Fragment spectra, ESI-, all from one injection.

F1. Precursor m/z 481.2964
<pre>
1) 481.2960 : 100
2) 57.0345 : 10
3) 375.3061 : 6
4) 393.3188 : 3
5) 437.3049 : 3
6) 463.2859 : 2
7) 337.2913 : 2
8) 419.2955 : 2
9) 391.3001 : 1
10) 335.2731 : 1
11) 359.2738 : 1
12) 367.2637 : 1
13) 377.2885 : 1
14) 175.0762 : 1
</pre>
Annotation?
Likely formula C30H42O5 ([M-H]-, ion C30H41O5-). Energy setting: 27.5.
Candidates for C30H42O5 [M-H]-, with the chance of each: Coronalolide, C=C1C(=O)OC2CC3C4(C)CCC(C(C)CCC=C(C)C=O)C4(C)CCC34CC4(CCC(=O)O)C12 28%; C=C(C)C1CC(O)C2C3(C)CC4OC(=O)C(C)=CCCC(C)=C4C3(C)CCC23CC13CCC(=O)O 5%; other 67%
Peaks: 481.2960 C30H41O5- precursor; 463.2859 C30H39O4-; 419.2955 C29H39O2-; 391.3001 C28H39O-; 375.3061 C28H39-; 337.2913 C25H37-; 175.0762 C11H11O2-; 57.0345 C3H5O-

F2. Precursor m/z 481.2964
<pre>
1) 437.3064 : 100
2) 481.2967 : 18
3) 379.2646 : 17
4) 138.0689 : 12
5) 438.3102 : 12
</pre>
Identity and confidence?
Likely formula C30H42O5 ([M-H]-, ion C30H41O5-). Energy setting: 27.5.
Peaks: 481.2967 C30H41O5- precursor; 437.3064 C29H41O3-; 379.2646 C26H35O2-; 138.0689 C8H10O2-•

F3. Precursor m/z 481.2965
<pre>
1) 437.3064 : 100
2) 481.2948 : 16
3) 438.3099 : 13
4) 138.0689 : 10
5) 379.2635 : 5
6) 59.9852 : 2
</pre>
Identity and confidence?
Likely formula C30H42O5 ([M-H]-, ion C30H41O5-). Energy setting: 27.5.
Peaks: 481.2948 C30H41O5- precursor; 437.3064 C29H41O3-; 138.0689 C8H10O2-•

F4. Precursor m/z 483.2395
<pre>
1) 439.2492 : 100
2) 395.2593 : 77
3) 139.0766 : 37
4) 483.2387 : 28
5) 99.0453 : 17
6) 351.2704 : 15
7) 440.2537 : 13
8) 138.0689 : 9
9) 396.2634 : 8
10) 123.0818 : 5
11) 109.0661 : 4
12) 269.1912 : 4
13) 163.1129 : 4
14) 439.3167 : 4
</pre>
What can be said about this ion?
Best ion formula, uncertain: C28H35O7-. Energy setting: 27.5.
Peaks: 483.2387 C28H35O7- precursor; 439.2492 C27H35O5-; 395.2593 C26H35O3-; 351.2704 C25H35O-; 269.1912 C19H25O-; 139.0766 C8H11O2-; 123.0818 C8H11O-; 109.0661 C7H9O-; 99.0453 C5H7O2-

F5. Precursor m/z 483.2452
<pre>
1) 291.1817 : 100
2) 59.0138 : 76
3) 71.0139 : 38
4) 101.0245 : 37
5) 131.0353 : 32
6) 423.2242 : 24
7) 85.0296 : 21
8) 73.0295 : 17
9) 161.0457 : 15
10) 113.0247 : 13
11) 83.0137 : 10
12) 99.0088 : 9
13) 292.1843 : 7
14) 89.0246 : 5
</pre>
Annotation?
Composition C21H39O12-; not identified further. Energy setting: 27.5.
Peaks: 423.2242 C19H35O10-; 291.1817 C14H27O6-; 161.0457 C6H9O5-; 131.0353 C5H7O4-; 113.0247 C5H5O3-; 101.0245 C4H5O3-; 99.0088 C4H3O3-; 89.0246 C3H5O3-; 85.0296 C4H5O2-; 83.0137 C4H3O2-; 73.0295 C3H5O2-; 71.0139 C3H3O2-; 59.0138 C2H3O2-

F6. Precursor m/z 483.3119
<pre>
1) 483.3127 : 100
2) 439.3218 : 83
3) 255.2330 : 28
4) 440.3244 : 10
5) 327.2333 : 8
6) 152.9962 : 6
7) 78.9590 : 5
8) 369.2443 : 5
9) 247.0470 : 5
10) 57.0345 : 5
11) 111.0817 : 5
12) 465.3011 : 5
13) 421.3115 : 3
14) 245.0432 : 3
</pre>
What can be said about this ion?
Composition C30H43O5-; not identified further. Energy setting: 27.5.
Peaks: 483.3127 C30H43O5- precursor; 465.3011 C30H41O4-; 439.3218 C29H43O3-; 369.2443 C24H33O3-; 327.2333 C22H31O2-; 255.2330 C16H31O2-; 111.0817 C7H11O-; 57.0345 C3H5O-

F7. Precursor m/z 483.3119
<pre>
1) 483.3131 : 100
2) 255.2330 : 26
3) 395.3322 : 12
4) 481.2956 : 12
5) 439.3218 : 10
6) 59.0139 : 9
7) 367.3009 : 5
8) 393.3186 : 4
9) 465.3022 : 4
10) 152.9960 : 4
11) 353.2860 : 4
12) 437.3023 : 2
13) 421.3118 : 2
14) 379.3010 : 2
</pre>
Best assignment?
Composition C30H43O5-; not identified further. Energy setting: 27.5.
Peaks: 483.3131 C30H43O5- precursor; 465.3022 C30H41O4-; 439.3218 C29H43O3-; 421.3118 C29H41O2-; 395.3322 C28H43O-; 379.3010 C27H39O-; 367.3009 C26H39O-; 353.2860 C25H37O-; 255.2330 C16H31O2-; 59.0139 C2H3O2-

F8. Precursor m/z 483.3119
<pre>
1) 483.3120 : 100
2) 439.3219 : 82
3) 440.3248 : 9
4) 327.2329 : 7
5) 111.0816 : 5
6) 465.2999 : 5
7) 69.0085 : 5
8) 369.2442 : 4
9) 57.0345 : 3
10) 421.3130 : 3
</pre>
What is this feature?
Composition C30H43O5-; not identified further. Energy setting: 27.5.
Peaks: 483.3120 C30H43O5- precursor; 439.3219 C29H43O3-; 369.2442 C24H33O3-; 327.2329 C22H31O2-; 111.0816 C7H11O-; 57.0345 C3H5O-

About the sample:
Study organism: Schisandra chinensis
Acquired on: Q Exactive
Data set: Reference metabolome of Schisandra chinensis, several tissues, redundant spectra removed
